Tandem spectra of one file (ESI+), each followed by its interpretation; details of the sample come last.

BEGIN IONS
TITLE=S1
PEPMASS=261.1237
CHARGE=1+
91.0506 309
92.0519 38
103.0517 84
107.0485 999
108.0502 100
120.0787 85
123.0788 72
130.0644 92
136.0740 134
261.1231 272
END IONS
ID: cyclo(tyrosyl-prolyl), O=C1NC(Cc2ccc(O)cc2)C(=O)N2CCCC12 or a close isomer (C14H16N2O3, [M+H]+). Class: Carboxylic acids and derivatives. Confidence 0.96. tR 5.3 min.
Structure candidates for C14H16N2O3 [M+H]+, most likely first: cyclo(tyrosyl-prolyl), O=C1NC(Cc2ccc(O)cc2)C(=O)N2CCCC12, p=0.96; none of these, p=0.04
Annotated peaks: 261.1231 precursor; 136.0740 C8H10NO+ (loss of C6H7NO2); 130.0644 C9H8N+ (loss of C5H9NO3); 123.0788 C8H11O+ (loss of C6H6N2O2); 120.0787 C8H10N+ (loss of C6H7NO3); 107.0485 C7H7O+ (loss of C7H10N2O2); 91.0506 C2H7N2O2+ (loss of C12H10O)

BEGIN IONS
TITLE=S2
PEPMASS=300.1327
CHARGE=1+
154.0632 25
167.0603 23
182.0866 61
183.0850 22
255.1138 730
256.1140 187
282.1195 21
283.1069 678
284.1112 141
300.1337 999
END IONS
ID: Ion C16H18N3O3+, likely [M+H]+ of C16H17N3O3; structure open. Confidence 0.97. tR 6.3 min.
Annotated peaks: 300.1337 precursor; 283.1069 C16H15N2O3+ (loss of NH3); 255.1138 C15H15N2O2+ (loss of CH3NO)

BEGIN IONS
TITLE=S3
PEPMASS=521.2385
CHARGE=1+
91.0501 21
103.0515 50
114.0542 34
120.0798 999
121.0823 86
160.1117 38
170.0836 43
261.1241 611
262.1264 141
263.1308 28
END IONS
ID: Ion formula C28H33N4O6+; adduct and structure open. Class: Carboxylic acids and derivatives. Confidence 0.98. tR 6.8 min.
Annotated peaks: 120.0798 C8H10N+; 103.0515 C3H7N2O2+

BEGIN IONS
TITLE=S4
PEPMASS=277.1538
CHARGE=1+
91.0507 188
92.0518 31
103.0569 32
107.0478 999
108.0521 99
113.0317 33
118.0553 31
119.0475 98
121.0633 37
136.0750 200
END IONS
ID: Tentative: Cyclo(Tyr-Leu) (C15H20N2O3, [M+H]+), CC(C)CC1NC(=O)C(Cc2ccc(O)cc2)NC1=O, or a close isomer. Belongs to Organic acids and derivatives > Carboxylic acids and derivatives. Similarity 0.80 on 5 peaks. tR 7.1 min.
Annotated peaks: 136.0750 C8H10NO+ (loss of C7H11NO2); 121.0633 C8H9O+ (loss of C7H12N2O2); 119.0475 C8H7O+ (loss of C7H14N2O2); 107.0478 C7H7O+ (loss of C8H14N2O2); 91.0507 C2H7N2O2+ (loss of C13H14O)

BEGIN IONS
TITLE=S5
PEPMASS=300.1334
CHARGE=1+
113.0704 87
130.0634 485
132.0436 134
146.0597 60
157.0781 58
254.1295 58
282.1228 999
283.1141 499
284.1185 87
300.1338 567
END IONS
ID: Ion C16H18N3O3+, likely [M+H]+ of C16H17N3O3; structure open. Confidence 0.97. tR 7.4 min.
Structure candidates for C16H17N3O3 [M+H]+, most likely first: O=C1C2CC3(O)c4ccccc4NC3N2C(=O)C2CCCN12, p=0.48; none of these, p=0.52
Annotated peaks: 300.1338 precursor; 282.1228 C16H16N3O2+ (loss of H2O); 254.1295 C15H16N3O+ (loss of CH2O2); 146.0597 C9H8NO+ (loss of C7H10N2O2); 132.0436 C8H6NO+ (loss of C8H12N2O2); 130.0634 C9H8N+ (loss of C7H10N2O3); 113.0704 C5H9N2O+ (loss of C11H9NO2)

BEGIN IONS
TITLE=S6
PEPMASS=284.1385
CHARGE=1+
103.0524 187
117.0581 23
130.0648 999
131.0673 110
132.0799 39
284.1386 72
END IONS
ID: Neutral formula C16H17N3O2 ([M+H]+); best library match cyclo(L-Trp-L-Pro), SMILES O=C1NC(Cc2c[nH]c3ccccc23)C(=O)N2CCCC12. Regioisomers cannot be ruled out by MS2. Compound class: Organic acids and derivatives > Carboxylic acids and derivatives. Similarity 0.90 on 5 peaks. tR 8.6 min.
Annotated peaks: 284.1386 precursor; 132.0799 C9H10N+ (loss of C7H8N2O2); 130.0648 C9H8N+ indolylmethyl (quinolinium); 103.0524 C8H7+ (loss of C8H11N3O2)

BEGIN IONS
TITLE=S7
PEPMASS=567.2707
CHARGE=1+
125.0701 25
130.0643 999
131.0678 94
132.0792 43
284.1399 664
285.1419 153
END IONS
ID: Ion formula C32H35N6O4+; adduct and structure open. Class: Carboxylic acids and derivatives. Confidence 1.00. tR 8.6 min.
Annotated peaks: 132.0792 C9H10N+; 130.0643 C9H8N+

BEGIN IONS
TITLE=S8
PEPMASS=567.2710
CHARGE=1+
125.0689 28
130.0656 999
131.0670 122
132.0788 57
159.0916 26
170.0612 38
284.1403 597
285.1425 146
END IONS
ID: Ion formula C32H35N6O4+; adduct and structure open. Class: Carboxylic acids and derivatives. Confidence 1.00. tR 9.3 min.
Annotated peaks: 132.0788 C9H10N+; 130.0656 C9H8N+

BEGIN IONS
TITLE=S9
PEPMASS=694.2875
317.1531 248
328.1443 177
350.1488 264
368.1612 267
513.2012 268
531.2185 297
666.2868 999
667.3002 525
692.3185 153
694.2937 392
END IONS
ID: No confident match or formula. tR 14.3 min.

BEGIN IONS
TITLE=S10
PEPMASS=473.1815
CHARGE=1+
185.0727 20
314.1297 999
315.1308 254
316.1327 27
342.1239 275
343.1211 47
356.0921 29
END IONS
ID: Ion C26H25N4O5+, likely [M+H]+ of C26H24N4O5; structure open. Class: Carboxylic acids and derivatives. Confidence 0.96. tR 16.3 min.
Annotated peaks: 342.1239 C21H16N3O2+ (loss of C5H9NO3); 314.1297 C20H16N3O+ (loss of C6H9NO4)

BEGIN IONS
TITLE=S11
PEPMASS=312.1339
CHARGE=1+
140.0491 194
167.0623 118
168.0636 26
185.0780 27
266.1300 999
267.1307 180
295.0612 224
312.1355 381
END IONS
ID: Ion C17H18N3O3+, likely [M+H]+ of C17H17N3O3; structure open. Confidence 1.00. tR 18.4 min.
Structure candidates for C17H17N3O3 [M+H]+, most likely first: CC(C)C(NC(=O)c1cc2c(cn1)[nH]c1ccccc12)C(=O)O, p=0.46; none of these, p=0.54
Annotated peaks: 312.1355 precursor; 266.1300 C16H16N3O+ (loss of CH2O2); 140.0491 C10H6N+ (loss of C7H12N2O3)

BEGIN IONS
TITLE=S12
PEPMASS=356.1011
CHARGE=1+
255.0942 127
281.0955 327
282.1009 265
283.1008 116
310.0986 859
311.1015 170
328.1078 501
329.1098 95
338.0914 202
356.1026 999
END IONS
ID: Ion C21H14N3O3+, likely [M+H]+ of C21H13N3O3; structure open. Confidence 0.96. tR 19.0 min.
Structure candidates for C21H13N3O3 [M+H]+, most likely first: O=C(O)c1cc2c([nH]c3ccccc32)c(=O)c(-c2c[nH]c3ccccc23)n1, p=0.33; Pityriacitrin B, O=C(O)c1cc2c([nH]c3ccccc32)c(C(=O)c2c[nH]c3ccccc23)n1, p=0.04; none of these, p=0.63
Annotated peaks: 356.1026 precursor; 338.0914 C21H12N3O2+ (loss of H2O); 328.1078 C20H14N3O2+ (loss of CO); 310.0986 C20H12N3O+ (loss of CH2O2); 282.1009 C19H12N3+ (loss of C2H2O3)

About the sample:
Sample origin: Bacteria (unidentified marine isolate)
Instrument: micrOTOF-Q II
Material: bacterial culture extract
Medium: A1 liquid medium
Insecticidal activity class: C
Method: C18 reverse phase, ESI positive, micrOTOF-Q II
Extract: ethyl acetate
Study: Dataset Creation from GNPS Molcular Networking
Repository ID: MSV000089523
